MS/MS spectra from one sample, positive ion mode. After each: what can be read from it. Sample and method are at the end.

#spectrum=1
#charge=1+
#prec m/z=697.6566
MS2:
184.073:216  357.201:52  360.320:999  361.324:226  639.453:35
Ion formula C44H86N2NaO2+; adduct and structure open. Another ion of the same compound would help confirm this. (p = 0.90). Observed at 8.3 min.

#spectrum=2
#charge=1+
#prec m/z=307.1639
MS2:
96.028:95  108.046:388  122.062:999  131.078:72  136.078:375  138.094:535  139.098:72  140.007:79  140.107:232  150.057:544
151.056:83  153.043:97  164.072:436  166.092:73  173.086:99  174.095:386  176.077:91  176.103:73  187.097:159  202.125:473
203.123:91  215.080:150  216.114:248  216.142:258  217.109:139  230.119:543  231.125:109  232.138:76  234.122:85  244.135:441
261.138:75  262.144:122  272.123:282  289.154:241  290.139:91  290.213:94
Ion formula C16H23N2O4+; adduct and structure open. (p = 0.96). Observed at 3.6 min.

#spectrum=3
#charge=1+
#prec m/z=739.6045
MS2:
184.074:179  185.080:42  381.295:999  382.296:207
Ion formula C42H84NaO8+; adduct and structure open. (p = 0.96). Observed at 7.7 min.

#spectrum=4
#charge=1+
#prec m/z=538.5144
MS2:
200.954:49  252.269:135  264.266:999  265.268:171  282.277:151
Lipid Cer 18:1;O2/16:0 (C34H67NO3, [M+H]+), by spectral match. Double-bond positions are not determined. Observed at 9.4 min.

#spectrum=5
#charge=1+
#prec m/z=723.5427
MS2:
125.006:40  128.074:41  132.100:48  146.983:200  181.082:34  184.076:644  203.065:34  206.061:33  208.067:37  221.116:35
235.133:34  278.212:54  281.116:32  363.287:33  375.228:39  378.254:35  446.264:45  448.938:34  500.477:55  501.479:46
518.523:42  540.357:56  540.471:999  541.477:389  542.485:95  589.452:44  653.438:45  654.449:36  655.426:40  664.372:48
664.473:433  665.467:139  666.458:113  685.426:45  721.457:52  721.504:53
C39H77N2NaO6P+; most likely C39H77N2O6P as [M+Na]+. No structure assigned. (p = 0.94). Observed at 8.2 min.

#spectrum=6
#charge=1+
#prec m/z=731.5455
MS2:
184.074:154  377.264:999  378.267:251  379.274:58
Main product ions: 379.274 C19H39O7+, 377.264 C21H38NaO4+. Ion formula C42H76NaO8+; adduct and structure open. (p = 0.94). Observed at 6.8 min.

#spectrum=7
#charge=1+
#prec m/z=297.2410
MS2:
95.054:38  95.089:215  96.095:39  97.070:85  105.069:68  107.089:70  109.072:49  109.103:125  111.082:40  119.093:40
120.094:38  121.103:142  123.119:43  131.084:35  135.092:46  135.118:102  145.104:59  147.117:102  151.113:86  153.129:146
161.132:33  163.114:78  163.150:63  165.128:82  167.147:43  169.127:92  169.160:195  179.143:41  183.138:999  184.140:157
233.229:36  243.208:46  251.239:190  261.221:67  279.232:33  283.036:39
Ion formula C18H33O3+; adduct and structure open. (p = 1.00). Observed at 6.5 min.

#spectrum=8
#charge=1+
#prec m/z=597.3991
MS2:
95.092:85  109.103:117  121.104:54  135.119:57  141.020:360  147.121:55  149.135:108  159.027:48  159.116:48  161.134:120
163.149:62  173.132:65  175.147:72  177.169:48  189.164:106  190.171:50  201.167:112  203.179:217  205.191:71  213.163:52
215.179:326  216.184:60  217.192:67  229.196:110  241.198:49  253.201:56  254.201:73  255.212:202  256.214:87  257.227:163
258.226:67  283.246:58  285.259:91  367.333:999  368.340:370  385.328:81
C33H57O9+; most likely C33H56O9 as [M+H]+. No structure assigned. (p = 0.94). Observed at 5.7 min.

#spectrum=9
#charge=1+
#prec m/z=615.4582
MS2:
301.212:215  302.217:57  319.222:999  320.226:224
Main product ions: 319.222 C18H32NaO3+, 301.212 C18H30NaO2+. Ion formula C36H64NaO6+; adduct and structure open. (p = 0.96). Observed at 6.1 min.

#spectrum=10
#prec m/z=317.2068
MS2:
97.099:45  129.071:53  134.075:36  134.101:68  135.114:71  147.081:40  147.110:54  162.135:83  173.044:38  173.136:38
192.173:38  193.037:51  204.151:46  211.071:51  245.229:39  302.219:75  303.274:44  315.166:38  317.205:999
Unknown. Observed at 6.2 min.

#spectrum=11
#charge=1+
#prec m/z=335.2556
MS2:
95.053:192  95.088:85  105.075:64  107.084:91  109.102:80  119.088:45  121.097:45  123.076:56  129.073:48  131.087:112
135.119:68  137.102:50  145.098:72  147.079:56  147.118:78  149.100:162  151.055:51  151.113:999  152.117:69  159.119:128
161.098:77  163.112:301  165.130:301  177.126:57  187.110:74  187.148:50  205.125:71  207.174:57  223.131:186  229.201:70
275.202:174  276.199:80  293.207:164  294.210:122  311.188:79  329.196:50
Ion formula C19H36NaO3+; adduct and structure open. Another ion of the same compound would help confirm this. (p = 0.93). Observed at 7.1 min.

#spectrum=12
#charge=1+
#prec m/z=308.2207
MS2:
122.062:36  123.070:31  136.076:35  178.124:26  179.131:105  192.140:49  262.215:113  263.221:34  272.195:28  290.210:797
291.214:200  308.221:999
Main product ions: 290.210 C18H28NO2+, 262.215 C17H28NO+, 192.140 C12H18NO+, 136.076 C8H10NO+. C18H30NO3+; most likely C18H29NO3 as [M+H]+. No structure assigned. (p = 0.96). Observed at 4.1 min.
Ranked candidates for C18H29NO3 [M+H]+: 0.06 1-hydroxy-12-(5-hydroxy-6-methylpyridin-2-yl)dodecan-6-one, Cc1nc(CCCCCCC(=O)CCCCCO)ccc1O; 0.04 12-(4-hydroxyanilino)dodecanoic acid, O=C(O)CCCCCCCCCCCNc1ccc(O)cc1; 0.03 O=C(O)CC1(CN2CC3(CCCCC3)CC2=O)CCCCC1; 0.87 none of these

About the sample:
Source given for the study: animalia
Acquired on: maXis
Preparation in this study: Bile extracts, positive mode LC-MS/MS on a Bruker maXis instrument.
Method: positive mode LC-MS/MS, maXis
Material: bile
Title: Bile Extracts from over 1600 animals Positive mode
Tags: Bile Acids, Animals, Bile Salts
